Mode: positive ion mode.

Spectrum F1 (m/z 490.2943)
- 337.252[999] C24H33O+
- 319.242[622] C24H31+
- 236.092[604] C12H14NO4+
- 490.294[569] C31H40NO4+ precursor
- 209.132[416] C16H17+
- 159.117[359] C12H15+
- 227.143[355] C16H19O+
- 199.148[351] C15H19+
- 213.163[276] C16H21+
- 218.081[274] C12H12NO3+
- 185.133[239] C14H17+
- 107.086[208] C8H11+
- 145.101[207] C11H13+
- 136.039[200] C7H6NO2+
- 227.179[194] C17H23+
- 154.050[187] C7H8NO3+
- 105.070[170] C8H9+
- 192.065[169] C10H10NO3+
- 295.242[163] C22H31+
- 147.116[144] C11H15+
- 119.086[139] C9H11+
- 131.085[138] C10H11+
- 95.085[137] C7H11+
- 157.101[134] C12H13+
- 133.101[133] C10H13+
- 81.070[133] C6H9+
- 225.164[132] C17H21+
- 211.147[129] C16H19+
- 171.117[121] C13H15+
- 121.101[120] C9H13+
- 293.225[118]
- 183.117[112] C14H15+
- 241.195[108] C18H25+
- 93.070[104] C7H9+
- 223.149[103] C17H19+
- 135.117[102] C10H15+
Annotation: Precursor ion composition C31H40NO4+; no structure assigned. RT = 4.5 min

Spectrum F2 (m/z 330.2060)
- 330.206[999] C20H28NO3+ precursor
- 123.044[106] C7H7O2+
- 86.096[103] C5H12N+
- 112.076[67] C6H10NO+
- 149.059[63] C9H9O2+
- 174.894[42]
- 107.086[41] C8H11+
- 160.879[38]
- 168.995[36]
- 163.148[35] C12H19+
Annotation: Ion formula C20H28NO3+; adduct and structure open. RT = 4.5 min

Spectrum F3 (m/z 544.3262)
- 490.295[999] C31H40NO4+ loss of 3 H2O
- 337.252[785] C24H33O+
- 319.242[451] C24H31+
- 236.092[442] C12H14NO4+
- 209.133[345] C16H17+
- 227.143[279] C16H19O+
- 199.148[257] C15H19+
- 213.163[214] C16H21+
- 159.117[207] C12H15+
- 218.081[196]
- 145.101[155] C11H13+
- 136.040[138]
- 192.065[138]
- 157.102[133] C12H13+
- 227.178[128]
- 508.305[126] C31H42NO5+ loss of 2 H2O
- 154.050[118] C7H8NO3+
- 211.148[107] C16H19+
- 185.133[105] C14H17+
- 119.085[104] C9H11+
- 225.164[100] C17H21+
- 133.101[92] C10H13+
- 161.133[86]
- 147.117[84] C11H15+
- 107.085[84] C8H11+
- 81.070[81] C6H9+
- 171.117[80] C13H15+
- 105.070[80] C8H9+
- 201.163[78] C15H21+
- 95.085[77] C7H11+
- 109.101[75]
- 131.085[73] C10H11+
- 293.227[73] C22H29+
- 255.174[73] C18H23O+
- 295.241[72] C22H31+
- 183.117[71] C14H15+
Annotation: Level 3: related to the [M+H]+ ion of Ldopa-ca, CC(CCC(=O)NC(Cc1ccc(O)c(O)c1)C(=O)O)C1CCC2C3C(O)CC4CC(O)CCC4(C)C3CC(O)C12C, with -C2H4O (-44.0262 Da). That gives C31H45NO7 ([M+H]+). The link is tentative. RT = 4.5 min

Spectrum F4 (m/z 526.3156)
- 337.252[999] C24H33O+
- 490.295[777] C31H40NO4+ loss of 2 H2O
- 319.242[556] C24H31+
- 236.092[449] C12H14NO4+
- 209.132[308] C16H17+
- 227.143[301] C16H19O+
- 199.148[266] C15H19+
- 213.164[256] C16H21+
- 159.117[240] C12H15+
- 218.082[224]
- 136.039[168]
- 185.132[162] C14H17+
- 145.101[134] C11H13+
- 107.086[131] C8H11+
- 157.101[128] C12H13+
- 295.242[127] C22H31+
- 211.148[127] C16H19+
- 154.050[122] C7H8NO3+
- 95.086[120] C7H11+
- 227.180[115] C17H23+
- 133.101[115] C10H13+
- 171.117[113] C13H15+
- 81.070[111] C6H9+
- 105.070[111] C8H9+
- 173.133[111] C13H17+
- 192.066[110]
- 119.086[106] C9H11+
- 147.117[106] C11H15+
- 293.227[103] C22H29+
- 161.133[99] C12H17+
- 121.101[96] C9H13+
- 241.196[94] C18H25+
- 135.117[90]
- 131.086[89] C10H11+
- 183.117[87] C14H15+
- 225.164[84] C17H21+
Annotation: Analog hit: Tyr-CA | CC(CCC(=O)NC(Cc1ccc(O)cc1)C(=O)O)C1CCC2C3C(O)CC4CC(O)CCC4(C)C3CC(O)C12C | [M+H-H2O]+ | delta -28.0313 | -C2H4. Ion formula C31H44NO6+. Treat the relationship as a lead only. RT = 4.5 min

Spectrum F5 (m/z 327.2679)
- 327.268[999] C23H35O+ precursor
- 309.257[407] C23H33+ loss of H2O
- 161.132[399] C12H17+
- 147.117[224] C11H15+
- 201.164[194] C15H21+
- 215.180[163] C16H23+
- 149.133[117] C11H17+
- 107.085[106] C8H11+
- 119.085[84] C9H11+
- 199.148[83] C15H19+
- 175.148[82] C13H19+
- 121.102[81] C9H13+
- 159.117[69] C12H15+
- 227.179[60] C17H23+
- 145.101[59] C11H13+
- 81.070[57] C6H9+
- 163.148[57] C12H19+
- 105.070[56] C8H9+
- 133.101[53] C10H13+
- 95.085[52] C7H11+
- 213.164[49] C16H21+
- 93.070[48] C7H9+
- 109.101[43] C8H13+
- 135.117[41] C10H15+
- 177.164[34] C13H21+
- 187.148[30] C14H19+
- 189.163[23] C14H21+
- 69.070[21] C5H9+
- 185.133[20] C14H17+
- 67.055[20] C5H7+
- 173.133[19] C13H17+
- 303.992[16]
- 175.161[15]
- 133.935[15]
- 123.117[14]
- 91.055[14]
Annotation: Ion formula C23H35O+; adduct and structure open. Likely class: Steroids and steroid derivatives. RT = 4.5 min.
Chance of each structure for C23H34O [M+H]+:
- C=C1C=CCC23CCC4C(CCC5CC(O)CCC54C)C2CCC13, p=7%
- C#CC(C)C1CCC2C3CC=C4CC(O)CCC4(C)C3CCC12C, p=6%
- CC1CC(O)CC2CCC3=C4CCC5CCCCC5C4=CCC3C12, p=3%
- something else, p=84%

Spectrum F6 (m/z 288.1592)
- 288.160[999] C17H22NO3+ precursor
- 135.044[419] C8H7O2+ methylenedioxybenzyl or methoxybenzoyl
- 86.096[118] C5H12N+ from *N1CCCCC1
- 90.977[56]
- 138.091[51] C8H12NO+ from *C=CC(=O)N1CCCCC1
- 112.076[31] C6H10NO+ from *C(=O)N1CCCCC1
- 161.060[29] C10H9O2+
- 69.070[22] C5H9+
- 273.022[18]
- 56.965[17]
- 127.846[14]
- 62.084[13]
Annotation: [M+H]+, C17H21NO3, C1CCCCN1C(=O)C=CCCc1ccc2c(c1)OCO2, Piperanine [level 2]. (Organoheterocyclic compounds / Benzodioxoles). RT = 4.5 min

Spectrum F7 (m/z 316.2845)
- 316.285[999] C18H38NO3+ precursor
- 87.044[709] C4H7O2+
- 256.264[503] C16H34NO+ loss of C2H4O2
- 60.045[263] C2H6NO+
- 88.076[81] C4H10NO+
- 280.265[73]
- 102.091[69] C5H12NO+
- 298.274[60] C18H36NO2+ loss of H2O
- 94.052[59]
- 90.004[36]
- 65.987[35]
- 51.958[29]
Annotation: C18H38NO3+; most likely C18H37NO3 as [M+H]+. No structure assigned. RT = 4.5 min.
Chance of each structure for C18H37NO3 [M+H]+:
- 2-[dodecyl(2-hydroxyethyl)amino]ethyl acetate, CCCCCCCCCCCCN(CCO)CCOC(C)=O, p=22%
- something else, p=78%

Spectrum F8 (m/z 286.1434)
- 201.054[999] C12H9O3+ from *C(=O)C=CC=Cc1ccc2c(c1)OCO2
- 286.144[712] C17H20NO3+ precursor
- 135.044[167] C8H7O2+
- 112.076[64] C6H10NO+ from *C(=O)N1CCCCC1
- 171.044[50] C11H7O2+
- 143.049[47] C10H7O+
- 173.060[39] C11H9O2+ from *C=CC=Cc1ccc2c(c1)OCO2
- 115.054[33] C9H7+
- 84.081[32] C5H10N+ tetrahydropyridinium (piperidine type)
- 69.070[28]
- 86.096[26] C5H12N+ from *N1CCCCC1
Annotation: [M+H]+, C17H19NO3, O=C(C=CC=Cc1ccc2c(c1)OCO2)N1CCCCC1, Piperine [level 2]. Class: Alkaloids and derivatives. RT = 4.6 min

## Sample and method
Organism: Homo sapiens
Acquired on: Q Exactive
Sample metadata: treatment: Rox diet; material: feces; clinical group: rheumatoid arthritis; time: 14 days before diet
Dataset: Pilot Data - Human Rheumatoid arthritis
Accession: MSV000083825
